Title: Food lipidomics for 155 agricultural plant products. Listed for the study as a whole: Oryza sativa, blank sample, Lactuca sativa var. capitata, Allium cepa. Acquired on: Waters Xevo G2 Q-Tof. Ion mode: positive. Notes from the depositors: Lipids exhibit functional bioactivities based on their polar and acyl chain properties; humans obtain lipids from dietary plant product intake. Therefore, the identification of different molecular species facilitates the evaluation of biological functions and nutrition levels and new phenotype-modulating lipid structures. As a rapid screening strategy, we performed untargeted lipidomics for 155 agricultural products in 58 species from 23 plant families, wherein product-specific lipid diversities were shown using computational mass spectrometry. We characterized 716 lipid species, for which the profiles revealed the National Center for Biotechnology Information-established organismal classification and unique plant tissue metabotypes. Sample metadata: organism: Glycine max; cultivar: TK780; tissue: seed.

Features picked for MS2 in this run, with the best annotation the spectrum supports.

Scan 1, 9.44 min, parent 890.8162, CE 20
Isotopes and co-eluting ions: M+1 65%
591.535 | 100 C38H71O4+; 592.536 | 47; 603.532 | 44 C39H71O4+; 604.536 | 22; 890.818 | 20 precursor; 617.545 | 9; 605.551 | 9 C39H73O4+; 577.522 | 8 C37H69O4+;
593.538 | 8; 265.252 | 7 C18H33O+; 589.512 | 6; 618.546 | 3; 589.558 | 3; 578.513 | 3; 578.536 | 3; 121.101 | 3;
600.610 | 2; 135.115 | 2; 590.506 | 2; 577.544 | 2; 109.103 | 2; 590.536 | 2
Result: [M+NH4]+ of TG 53:2, C56H104O6 (rule-based lipid annotation).

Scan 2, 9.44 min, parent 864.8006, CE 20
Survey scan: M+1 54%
591.536 | 100 C38H71O4+; 577.519 | 84 C37H69O4+; 565.509 | 71; 592.540 | 35; 578.518 | 34; 566.525 | 27; 563.492 | 12 C35H65NO4+•; 579.532 | 12 C37H71O4+;
864.791 | 10; 593.534 | 9; 595.196 | 7; 605.560 | 5; 270.271 | 4; 577.253 | 4; 313.278 | 4; 552.516 | 4;
565.436 | 4; 135.114 | 3; 564.517 | 3; 239.227 | 3; 567.501 | 3; 567.535 | 3
Result: Ion formula C54H106NO6+; adduct and structure open.

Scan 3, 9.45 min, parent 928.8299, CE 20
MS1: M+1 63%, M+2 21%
631.564 | 100 C41H75O4+; 599.503 | 63 C39H67O4+; 632.569 | 48; 928.828 | 36 precursor; 600.506 | 29; 633.573 | 16; 911.802 | 15 C59H107O6+; 601.512 | 12;
629.551 | 11 C41H73O4+; 912.807 | 10 C58H106NO6+; 263.236 | 7 C18H31O+; 630.553 | 6; 109.102 | 4; 634.579 | 3; 369.337 | 3; 602.521 | 3;
261.220 | 3; 245.223 | 3; 123.118 | 2; 337.271 | 2; 913.794 | 2; 913.826 | 2
Result: [M+NH4]+ of TG 56:4, C59H106O6 (rule-based lipid annotation). Sum composition; the individual chains are not resolved.

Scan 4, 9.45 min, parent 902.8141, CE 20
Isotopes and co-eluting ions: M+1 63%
601.518 | 100 C39H69O4+; 603.532 | 60 C39H71O4+; 607.560 | 49; 602.521 | 46; 902.819 | 45 precursor; 605.549 | 42 C39H73O4+; 573.486 | 29 C37H65O4+; 629.552 | 27 C41H73O4+;
608.566 | 26; 604.538 | 21; 606.551 | 19; 261.221 | 15 C18H29O+; 630.550 | 15; 574.489 | 12; 885.789 | 8 C57H105O6+; 609.568 | 5;
109.103 | 5; 317.247 | 5 C21H33O2+; 121.103 | 4; 243.211 | 4; 341.304 | 4; 886.791 | 4
Result: Level 3: TG 54:3 | C57H104O6 | [M+NH4]+. Only the total of carbons and double bonds is known.

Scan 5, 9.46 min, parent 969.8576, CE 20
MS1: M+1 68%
599.505 | 100 C39H67O4+; 659.592 | 55 C38H79N2O6+; 536.538 | 38 C35H70NO2+; 536.851 | 36; 599.542 | 32 C40H71O3+; 317.237 | 31 C20H31NO2+•; 805.620 | 30; 117.071 | 24 C9H9+;
674.600 | 24 C42H78N2O4+•; 127.072 | 22; 615.537 | 22 C40H71O4+
Result: Ion formula C61H113N2O6+; adduct and structure open. Another ion of the same compound would help confirm this.

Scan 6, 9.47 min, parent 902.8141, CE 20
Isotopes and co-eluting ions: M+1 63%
601.517 | 100 C39H69O4+; 607.564 | 64 C39H75O4+; 902.816 | 46 precursor; 602.522 | 41; 573.487 | 39 C37H65O4+; 603.530 | 38; 629.549 | 36 C41H73O4+; 261.223 | 21 C18H29O+;
608.570 | 21; 630.550 | 19 C40H72NO4+; 574.486 | 17 C36H64NO4+; 604.537 | 11; 885.784 | 9; 605.561 | 9; 605.539 | 9; 606.553 | 7;
604.510 | 5; 341.308 | 5; 609.567 | 5; 886.792 | 5; 608.539 | 5; 109.102 | 4 C8H13+
Result: [M+NH4]+ of TG 54:3, C57H104O6 (rule-based lipid annotation). Only the total of carbons and double bonds is known.

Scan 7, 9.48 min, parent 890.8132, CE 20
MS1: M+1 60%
591.533 | 100 C38H71O4+; 603.532 | 62 C39H71O4+; 592.537 | 39; 604.533 | 30; 890.812 | 25 precursor; 589.521 | 22 C38H69O4+; 593.543 | 17; 605.543 | 12;
577.518 | 8 C37H69O4+; 590.523 | 8; 617.548 | 8 C40H73O4+; 265.253 | 4 C18H33O+; 606.556 | 4; 135.119 | 4; 594.552 | 4; 618.562 | 3;
109.101 | 3; 247.248 | 2; 578.522 | 2; 121.102 | 2; 873.772 | 2; 253.253 | 2
Result: Ion formula C56H108NO6+; adduct and structure open. Class: Glycerolipids.

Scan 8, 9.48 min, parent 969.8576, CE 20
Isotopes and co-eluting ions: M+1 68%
969.869 | 100 precursor; 393.288 | 67; 599.504 | 65 C39H67O4+; 669.575 | 64 C39H77N2O6+; 917.437 | 58; 163.146 | 46; 530.354 | 46; 631.561 | 41 C36H75N2O6+;
967.837 | 41
Result: Ion formula C61H113N2O6+; adduct and structure open. Another ion of the same compound would help confirm this.

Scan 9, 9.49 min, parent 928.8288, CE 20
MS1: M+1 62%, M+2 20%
631.563 | 100 C41H75O4+; 599.502 | 75 C39H67O4+; 632.566 | 46; 928.830 | 36 precursor; 600.505 | 33; 633.575 | 27; 911.804 | 16 C59H107O6+; 629.548 | 11 C41H73O4+;
912.802 | 11 C58H106NO6+; 263.235 | 9; 634.581 | 8; 601.509 | 8; 261.220 | 5 C18H29O+; 369.335 | 5 C23H45O3+; 630.554 | 5; 913.807 | 4;
109.101 | 4; 123.117 | 3; 245.227 | 3; 337.273 | 2; 630.534 | 2; 121.101 | 2
Result: triacylglycerol; TG 56:4; C59H106O6; [M+NH4]+.

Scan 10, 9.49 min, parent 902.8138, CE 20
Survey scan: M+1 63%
601.516 | 100 C39H69O4+; 607.565 | 73 C39H75O4+; 902.814 | 57 precursor; 629.549 | 46 C41H73O4+; 602.521 | 45; 573.489 | 40 C37H65O4+; 603.532 | 40 C39H71O4+; 608.567 | 28;
261.221 | 27 C18H29O+; 630.551 | 22; 574.491 | 19; 605.548 | 17 C39H73O4+; 604.541 | 14 C39H72O4+•; 603.559 | 11; 885.787 | 11 C57H105O6+; 262.222 | 6;
606.552 | 6; 608.598 | 6 C39H78NO3+; 575.496 | 5; 317.250 | 5; 527.494 | 4; 886.781 | 4 C56H104NO6+
Result: triacylglycerol; TG 54:3; C57H104O6; [M+NH4]+. Sum composition; the individual chains are not resolved.

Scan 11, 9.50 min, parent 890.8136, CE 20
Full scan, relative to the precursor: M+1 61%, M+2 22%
591.535 | 100 C38H71O4+; 603.531 | 77 C39H71O4+; 589.518 | 52 C38H69O4+; 592.535 | 49; 604.539 | 39; 593.549 | 37 C38H73O4+; 890.809 | 35 precursor; 605.544 | 19;
590.523 | 19; 617.553 | 17 C40H73O4+; 594.549 | 16 C37H72NO4+; 109.099 | 8; 577.517 | 8 C37H69O4+; 618.573 | 6; 265.238 | 6; 607.534 | 6 C38H71O5+;
604.486 | 5; 578.507 | 5; 123.120 | 4; 606.548 | 4; 135.117 | 3; 137.133 | 3
Result: Lipid: TG 53:2 (C56H104O6, [M+NH4]+). Only the total of carbons and double bonds is known.

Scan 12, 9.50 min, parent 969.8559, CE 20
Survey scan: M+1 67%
969.866 | 100 precursor; 599.510 | 59; 436.372 | 54 C31H48O+•; 911.675 | 52; 399.326 | 49 C27H43O2+; 953.821 | 42; 317.269 | 35 C18H37O4+; 633.548 | 29 C40H73O5+;
952.866 | 29; 149.139 | 27; 203.175 | 27 C10H23N2O2+; 668.942 | 26; 596.453 | 24; 610.481 | 21; 329.209 | 20 C16H29N2O5+; 674.631 | 19 C40H84NO6+;
952.826 | 19
Result: Ion formula C61H113N2O6+; adduct and structure open. Another ion of the same compound would help confirm this.
